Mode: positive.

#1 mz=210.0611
+++ (>20%):
129.0183 [C5H5O4+ (loss of CH7NO3)] 139.0029 147.0289 [C5H7O5+ (loss of CH5NO2)] 157.0134 [C6H5O5+ (loss of 2 H2O + NH3)]
++ (5-20%):
86.0967 87.0442 [C4H7O2+] 124.0395 164.0568 166.0865 175.0239 [C6H7O6+ (loss of H2O + NH3)]
+ (<5%):
84.0448 87.8918 111.0076 130.0504 148.0762 165.0660 178.0588 210.0606 [precursor]
Assignment: Ion formula C6H12NO7+; adduct and structure open. Likely class: Carboxylic acids and derivatives. (p = 1.00). RT = 20 s

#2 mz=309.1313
+++ (>20%):
234.0863 [C11H15NaO4+•] 309.1311 [precursor]
++ (5-20%):
99.0442 [C5H7O2+]
+ (<5%):
81.0700 [C6H9+] 85.0287 [C4H5O2+] 97.0654 [C6H9O+] 109.0651 [C7H9O+] 123.0807 [C8H11O+] 125.0595 [C7H9O2+] 125.0964 [C8H13O+] 127.1114 [C8H15O+] 135.0806 [C9H11O+] 137.0969 [C9H13O+] 147.0807 [C10H11O+] 149.0966 [C10H13O+] 151.1119 [C10H15O+] 291.1609 291.1952
Assignment: C14H22NaO6+; most likely C14H22O6 as [M+Na]+. No structure assigned. Likely class: Benzene and substituted derivatives. (p = 0.94). RT = 154 s.
Structure candidates for C14H22O6 [M+Na]+, most likely first: COc1cc(CCCO)cc(OC)c1OC(CO)CO 52% | none of these 48%

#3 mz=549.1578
+++ (>20%):
89.0598 [C4H9O2+] 90.0634 133.0860 [C6H13O3+]
++ (5-20%):
87.0442 [C4H7O2+] 134.0895 181.0495 [C9H9O4+] 206.0450 300.0143 302.0004 459.2401
Assignment: C24H30NaO13+; most likely C24H30O13 as [M+Na]+. No structure assigned. (p = 0.90). RT = 160 s.
Structure candidates for C24H30O13 [M+Na]+, most likely first: COc1cc(C(=O)OCC2OC(Oc3c(OC)cc(CO)cc3OC)C(O)C(O)C2O)cc(OC)c1O (in silico) 17% | COc1cc(C(=O)OCC2OC(Oc3cc(OC)c(OC)c(OC)c3)C(O)C(O)C2O)cc(OC)c1O 5% | none of these 78%

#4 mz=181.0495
+++ (>20%):
105.0336 [C7H5O+ (loss of C2H4O3)] 171.0653 181.0496 [precursor]
++ (5-20%):
65.0390 [C5H5+] 85.0286 [C4H5O2+ (loss of C5H4O2)] 95.0492 [C6H7O+ (loss of C3H2O3)] 110.0363 [C6H6O2+•] 121.1013 123.0442 [C7H7O2+ (loss of C2H2O2)] 123.0805 125.0598 [C7H9O2+ (loss of C2O2)] 163.0757
+ (<5%):
79.0545 [C6H7+] 93.0701 [C7H9+ (loss of C2O4)] 97.0649 [C6H9O+ (loss of C3O3)] 111.0443 [C6H7O2+ (loss of C3H2O2)] 121.0648 153.0545 [C8H9O3+ (loss of CO)]
Assignment: Ion formula C9H9O4+; adduct and structure open. May be an in-source fragment. (p = 1.00). RT = 196 s

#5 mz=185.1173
+++ (>20%):
55.0548 [C4H7+] 69.0703 [C5H9+] 83.0857 [C6H11+] 111.0805 [C7H11O+ (loss of C3H6O2)]
++ (5-20%):
67.0546 [C5H7+] 79.0544 [C6H7+] 93.0701 [C7H9+ (loss of C3H8O3)] 95.0856 [C7H11+ (loss of C3H6O3)] 97.1012 [C7H13+ (loss of C3H4O3)] 107.0856 [C8H11+ (loss of C2H6O3)] 121.0651 [C8H9O+ (loss of C2H8O2)] 125.0962 [C8H13O+ (loss of C2H4O2)] 139.0756 [C8H11O2+ (loss of C2H6O)] 157.0863 [C8H13O3+ (loss of C2H4)]
+ (<5%):
55.0184 [C3H3O+] 81.0701 [C6H9+] 97.0648 [C6H9O+ (loss of C4H8O2)] 121.1013 [C9H13+ (loss of CH2O2 + H2O)]
Assignment: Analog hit: Suberic acid | O=C(O)CCCCCCC(=O)O | [M+H-H2O]+ | delta +28.0313 | +C2H4. Ion formula C10H17O3+. Likely change: C2H4 more (chain two carbons longer, or two methyls). Treat the relationship as a lead only. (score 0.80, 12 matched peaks). RT = 219 s

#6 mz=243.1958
+++ (>20%):
71.0859 [C5H11+] 81.0701 [C6H9+] 83.0858 [C6H11+] 95.0856 [C7H11+] 97.1013 [C7H13+] 99.0805 [C6H11O+] 109.1011 [C8H13+] 123.0806 [C8H11O+] 123.1170 [C9H15+] 133.1011 [C10H13+] 189.1641 [C14H21+ (loss of 3 H2O)] 243.1958 [precursor]
++ (5-20%):
59.0496 [C3H7O+] 67.0546 [C5H7+] 69.0703 [C5H9+] 119.0855 [C9H11+] 179.1793 [C13H23+ (loss of CH2O2 + H2O)] 207.1757
Assignment: C14H27O3+; most likely C14H26O3 as [M+H]+. No structure assigned. (p = 0.93). RT = 290 s.
Structure candidates for C14H26O3 [M+H]+, most likely first: 9-oxotetradecanoic acid, CCCCCC(=O)CCCCCCCC(=O)O 41% | none of these 59%

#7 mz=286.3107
+++ (>20%):
58.0656 [C3H8N+] 286.3107 [precursor]
++ (5-20%):
62.0605 [C2H8NO+] 96.0887 100.1199 102.9359 123.1175 [C9H15+]
Assignment: Ion formula C18H40NO+; adduct and structure open. (p = 0.98). RT = 334 s

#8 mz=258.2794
+++ (>20%):
58.0657 [C3H8N+] 258.2794 [precursor]
++ (5-20%):
62.0605 [C2H8NO+] 98.8901 139.0654
+ (<5%):
68.9662 189.1813
Assignment: Ion formula C16H36NO+; adduct and structure open. (p = 0.98). RT = 354 s

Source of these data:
Source: Homo sapiens
Instrument: Q Exactive
Sample metadata: material: skin swab
Data set: Pharm vs Control Skin study
MassIVE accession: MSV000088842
